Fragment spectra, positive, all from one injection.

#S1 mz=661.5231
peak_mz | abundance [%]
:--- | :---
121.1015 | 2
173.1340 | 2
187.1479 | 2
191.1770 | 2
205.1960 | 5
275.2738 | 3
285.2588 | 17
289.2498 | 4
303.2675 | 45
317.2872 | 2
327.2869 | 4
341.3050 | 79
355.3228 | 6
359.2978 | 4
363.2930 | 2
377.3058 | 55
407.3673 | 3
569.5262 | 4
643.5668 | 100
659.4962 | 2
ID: Not annotated. tR 8.5 min.

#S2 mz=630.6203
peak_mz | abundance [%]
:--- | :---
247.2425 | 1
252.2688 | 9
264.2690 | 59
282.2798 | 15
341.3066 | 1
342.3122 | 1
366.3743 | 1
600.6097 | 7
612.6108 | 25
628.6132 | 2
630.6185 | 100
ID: The ion is C42H80NO2+. Estimated probability 1.00. tR 8.4 min.
Peaks:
- 612.6108 = C42H78NO+ loss of H2O
- 600.6097 = C41H78NO+ loss of CH2O
- 282.2798 = C18H36NO+
- 264.2690 = C18H34N+
- 252.2688 = C17H34N+

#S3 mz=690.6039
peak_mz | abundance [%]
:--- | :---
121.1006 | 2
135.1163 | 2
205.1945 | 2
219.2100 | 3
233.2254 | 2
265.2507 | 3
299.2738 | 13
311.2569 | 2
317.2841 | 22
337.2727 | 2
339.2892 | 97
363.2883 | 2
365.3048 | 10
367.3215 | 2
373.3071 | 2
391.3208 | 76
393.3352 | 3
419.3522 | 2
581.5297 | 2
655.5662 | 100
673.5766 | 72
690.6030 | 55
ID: DG 18:1_22:3, C43H76O5, [M+NH4]+; diacylglycerol by its class-specific fragments. tR 8.3 min.
Peaks:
- 690.6030 = C43H80NO5+ precursor
- 673.5766 = C43H77O5+ loss of NH3
- 655.5662 = C43H75O4+ loss of H2O + NH3
- 391.3208 = C25H43O3+
- 365.3048 = C23H41O3+
- 339.2892 = C21H39O3+
- 317.2841 = C22H37O+
- 299.2738 = C22H35+

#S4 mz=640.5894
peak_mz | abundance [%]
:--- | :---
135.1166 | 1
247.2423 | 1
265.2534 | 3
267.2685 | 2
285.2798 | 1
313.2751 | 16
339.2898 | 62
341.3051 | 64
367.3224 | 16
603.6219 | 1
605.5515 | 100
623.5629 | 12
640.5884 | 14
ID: Lipid: DG 18:0_18:1 (C39H74O5, [M+NH4]+). tR 8.4 min.
Peaks:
- 640.5884 = C39H78NO5+ precursor
- 623.5629 = C39H75O5+ loss of NH3
- 605.5515 = C39H73O4+ loss of H2O + NH3
- 367.3224 = C23H43O3+
- 341.3051 = C21H41O3+
- 339.2898 = C21H39O3+
- 313.2751 = C19H37O3+

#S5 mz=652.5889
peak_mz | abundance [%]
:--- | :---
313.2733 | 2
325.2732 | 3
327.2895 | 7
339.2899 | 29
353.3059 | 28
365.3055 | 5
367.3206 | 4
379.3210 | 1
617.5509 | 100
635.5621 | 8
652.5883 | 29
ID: DG 18:1_19:1, C40H74O5, [M+NH4]+; diacylglycerol by its class-specific fragments. Chain lengths come from the fragments; sn-positions and double-bond positions are open. tR 8.3 min.
Peaks:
- 652.5883 = C40H78NO5+ precursor
- 635.5621 = C40H75O5+ loss of NH3
- 617.5509 = C40H73O4+ loss of H2O + NH3
- 365.3055 = C23H41O3+
- 353.3059 = C22H41O3+
- 339.2899 = C21H39O3+
- 327.2895 = C20H39O3+

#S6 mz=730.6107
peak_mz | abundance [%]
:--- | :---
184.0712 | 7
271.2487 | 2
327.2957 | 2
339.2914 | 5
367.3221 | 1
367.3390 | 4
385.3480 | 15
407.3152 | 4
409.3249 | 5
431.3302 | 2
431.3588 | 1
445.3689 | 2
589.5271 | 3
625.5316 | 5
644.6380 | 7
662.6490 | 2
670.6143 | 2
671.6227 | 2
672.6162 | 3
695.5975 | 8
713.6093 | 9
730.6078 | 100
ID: Unknown. tR 8.6 min.

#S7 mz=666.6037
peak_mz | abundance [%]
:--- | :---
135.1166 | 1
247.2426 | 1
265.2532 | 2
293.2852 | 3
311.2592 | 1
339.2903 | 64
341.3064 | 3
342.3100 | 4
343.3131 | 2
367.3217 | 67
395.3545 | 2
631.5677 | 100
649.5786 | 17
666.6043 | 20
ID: Head-group and chain ions give diacylglycerol: DG 18:1_20:1, C41H76O5, [M+NH4]+. Chain lengths come from the fragments; sn-positions and double-bond positions are open. tR 8.5 min.
Peaks:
- 666.6043 = C41H80NO5+ precursor
- 649.5786 = C41H77O5+ loss of NH3
- 631.5677 = C41H75O4+ loss of H2O + NH3
- 367.3217 = C23H43O3+
- 339.2903 = C21H39O3+

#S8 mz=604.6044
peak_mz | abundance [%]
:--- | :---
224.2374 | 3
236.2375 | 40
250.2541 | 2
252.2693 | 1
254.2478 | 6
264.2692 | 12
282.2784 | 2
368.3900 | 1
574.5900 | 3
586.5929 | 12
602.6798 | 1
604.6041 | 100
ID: The ion is C40H78NO2+. Likely class: Sphingolipids. Estimated probability 0.99. tR 8.5 min.
Peaks:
- 604.6041 = C40H78NO2+ precursor
- 586.5929 = C40H76NO+ loss of H2O
- 574.5900 = C39H76NO+ loss of CH2O
- 282.2784 = C18H36NO+
- 264.2692 = C18H34N+
- 254.2478 = C16H32NO+
- 250.2541 = C17H32N+
- 236.2375 = C16H30N+
- 224.2374 = C15H30N+

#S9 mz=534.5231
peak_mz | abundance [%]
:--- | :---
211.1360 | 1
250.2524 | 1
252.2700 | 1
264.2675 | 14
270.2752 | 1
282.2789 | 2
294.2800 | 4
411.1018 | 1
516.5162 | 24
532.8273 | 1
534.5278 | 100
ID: Cer 18:1;O2/17:0, C35H69NO3, [M+H-H2O]+; ceramide by its class-specific fragments. tR 8.5 min.
Peaks:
- 534.5278 = C35H68NO2+ precursor
- 516.5162 = C35H66NO+ loss of H2O
- 294.2800 = C19H36NO+
- 282.2789 = C18H36NO+
- 264.2675 = C18H34N+
- 252.2700 = C17H34N+
- 250.2524 = C17H32N+

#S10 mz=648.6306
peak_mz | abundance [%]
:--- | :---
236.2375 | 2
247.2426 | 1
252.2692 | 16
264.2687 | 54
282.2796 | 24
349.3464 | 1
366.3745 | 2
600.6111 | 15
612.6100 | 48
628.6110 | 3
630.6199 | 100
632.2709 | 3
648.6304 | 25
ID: ceramide; Cer 18:1;O2/24:1; C42H81NO3; [M+H]+. tR 8.5 min.
Peaks:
- 648.6304 = C42H82NO3+ precursor
- 630.6199 = C42H80NO2+ loss of H2O
- 612.6100 = C42H78NO+ loss of 2 H2O
- 600.6111 = C41H78NO+ loss of CH4O2
- 282.2796 = C18H36NO+
- 264.2687 = C18H34N+
- 252.2692 = C17H34N+

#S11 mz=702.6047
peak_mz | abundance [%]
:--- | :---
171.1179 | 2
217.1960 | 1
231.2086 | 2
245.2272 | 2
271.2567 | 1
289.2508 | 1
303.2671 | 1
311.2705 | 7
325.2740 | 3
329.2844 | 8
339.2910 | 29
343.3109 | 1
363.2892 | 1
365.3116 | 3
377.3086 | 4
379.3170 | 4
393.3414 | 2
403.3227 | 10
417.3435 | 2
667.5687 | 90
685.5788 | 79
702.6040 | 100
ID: Lipid: DG 18:1_23:4 (C44H76O5, [M+NH4]+). tR 8.3 min.
Peaks:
- 702.6040 = C44H80NO5+ precursor
- 685.5788 = C44H77O5+ loss of NH3
- 667.5687 = C44H75O4+ loss of H2O + NH3
- 403.3227 = C26H43O3+
- 339.2910 = C21H39O3+
- 329.2844 = C23H37O+

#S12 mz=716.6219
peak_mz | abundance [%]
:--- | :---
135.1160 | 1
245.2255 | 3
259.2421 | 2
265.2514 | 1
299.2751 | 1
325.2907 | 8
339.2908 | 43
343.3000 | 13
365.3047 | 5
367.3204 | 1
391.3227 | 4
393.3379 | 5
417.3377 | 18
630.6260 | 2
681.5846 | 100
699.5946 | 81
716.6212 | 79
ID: Lipid: DG 18:1_24:4 (C45H78O5, [M+NH4]+). tR 8.5 min.
Peaks:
- 716.6212 = C45H82NO5+ precursor
- 699.5946 = C45H79O5+ loss of NH3
- 681.5846 = C45H77O4+ loss of H2O + NH3
- 417.3377 = C27H45O3+
- 393.3379 = C25H45O3+
- 365.3047 = C23H41O3+
- 343.3000 = C24H39O+
- 339.2908 = C21H39O3+
- 325.2907 = C24H37+

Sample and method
Source: Homo sapiens
Study design: Huh-7 (HuH-7 Lok) hepatoma cells with stable overexpression or shRNA knockdown of NAFLD-associated genes (GCKR, PPP1R3B, TM6SF2) were lipid-starved and loaded with oleic acid. Untargeted lipidomics compares each modified line with its vector or non-targeting control.
Treatment: oleic acid 200 uM
Strain: HuH-7 Lok
Time: 24 h
Material: cultured hepatoma cells
Method: positive mode QTOF lipidomics
Genotype: PPP1R3B overexpression
Medium: delipidated serum DMEM
Title: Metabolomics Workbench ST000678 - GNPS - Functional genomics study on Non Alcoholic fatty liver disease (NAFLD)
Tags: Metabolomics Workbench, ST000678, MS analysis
